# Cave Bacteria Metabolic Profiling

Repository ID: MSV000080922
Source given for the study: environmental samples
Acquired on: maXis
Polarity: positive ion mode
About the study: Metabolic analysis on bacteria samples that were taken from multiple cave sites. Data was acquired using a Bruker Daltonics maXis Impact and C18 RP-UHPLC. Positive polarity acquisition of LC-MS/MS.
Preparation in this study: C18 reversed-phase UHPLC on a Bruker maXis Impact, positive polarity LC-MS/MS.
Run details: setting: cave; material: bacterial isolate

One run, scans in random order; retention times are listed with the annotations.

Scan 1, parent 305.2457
95.0854	27	C7H11+
105.0687	42	C8H9+
107.0851	33	C8H11+
119.0848	36	C9H11+
121.1001	45	C9H13+
143.0853	22	C11H11+
145.1010	35	C11H13+
147.1178	52	C11H15+
177.1637	26	C13H21+
187.1459	22
201.1627	100	C15H21+
213.1638	27
269.2254	44	C20H29+ loss of 2 H2O
287.2385	37	C20H31O+ loss of H2O
ID: Composition C20H33O2+; not identified further. Estimated probability 0.99. Observed at 9.3 min.

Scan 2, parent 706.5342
221.2176	19
225.2179	24
239.2377	18	C16H31O+
268.2621	22	C17H34NO+
326.2802	22
327.2272	21
377.2072	18
537.4831	92
538.4829	28	C33H64NO4+
563.5023	77
564.5067	68	C32H71NO4P+
565.5151	100
566.5212	70
567.5172	20
ID: [M+H]+ of PE 33:0, C38H76NO8P (rule-based lipid annotation). Observed at 9.1 min.

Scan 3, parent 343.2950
74.9332	6
85.1006	6	C6H13+
95.0831	9
105.0359	5
109.1019	12	C8H13+
171.0101	6
174.9023	5
196.9750	5
202.0483	8
240.2324	100	C15H30NO+
241.2341	11
285.1161	6
303.1283	5
341.2417	5
ID: Composition C19H39N2O3+; not identified further. Estimated probability 0.99. Observed at 5.2 min.

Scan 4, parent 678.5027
95.0848	10	C7H11+
109.1051	13
111.1150	8	C8H15+
137.1350	10
268.2602	12
269.2648	6
321.2387	7
349.2307	8
350.2721	6	C21H36NO3+
351.1935	6
351.2477	20
495.2583	7
537.4850	100	C34H65O4+
538.4872	44
ID: Lipid: PE 31:0 (C36H72NO8P, [M+H]+). Observed at 8.7 min.

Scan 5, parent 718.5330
85.0984	6
176.9951	7	C5H6O5P+
184.0712	10
195.0018	27
239.2344	7	C16H31O+
265.2504	14	C18H33O+
299.2545	7
327.2816	6
523.4647	9
545.4546	7
577.5140	100
578.5202	40
579.5270	24
580.5274	11
ID: Composition C39H77NO8P+; not identified further. Estimated probability 0.99. Observed at 9.0 min.

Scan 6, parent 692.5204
109.1016	11	C8H13+
157.0223	9
235.2470	12
236.2450	10
240.2397	8
268.2696	8
328.2489	9	C18H34NO4+
329.2364	11
349.2312	10
523.4685	9
549.4857	13
551.5031	100	C35H67O4+
552.5070	29
553.5141	19
ID: [M+H]+ of PE 32:0, C37H74NO8P (rule-based lipid annotation). Observed at 7.6 min.

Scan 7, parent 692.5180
95.0858	7	C7H11+
123.1195	8
137.1283	8
184.8856	12
221.2240	7	C16H29+
239.2358	11	C16H31O+
282.2786	7	C18H36NO+
299.2541	8
313.2716	8	C19H37O3+
351.2503	6	C21H35O4+
521.4524	6	C33H61O4+
551.5020	100	C35H67O4+
552.5029	38
553.5610	8	C36H73O3+
ID: Likely formula C37H74NO8P ([M+H]+, ion C37H75NO8P+). Estimated probability 1.00. Observed at 8.6 min.

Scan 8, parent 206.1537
77.0398	11	C6H5+
79.0560	11	C6H7+
83.0140	6
103.0558	24	C8H7+
105.0700	100	C8H9+
106.0426	6
106.0722	12
119.0807	5
121.1022	6	C9H13+ loss of C4H7NO
122.0723	6
122.0976	6	C8H12N+ loss of C5H8O
128.0547	5
173.0776	5
181.9355	6
ID: Composition C13H20NO+; not identified further. Estimated probability 1.00. Observed at 4.5 min.
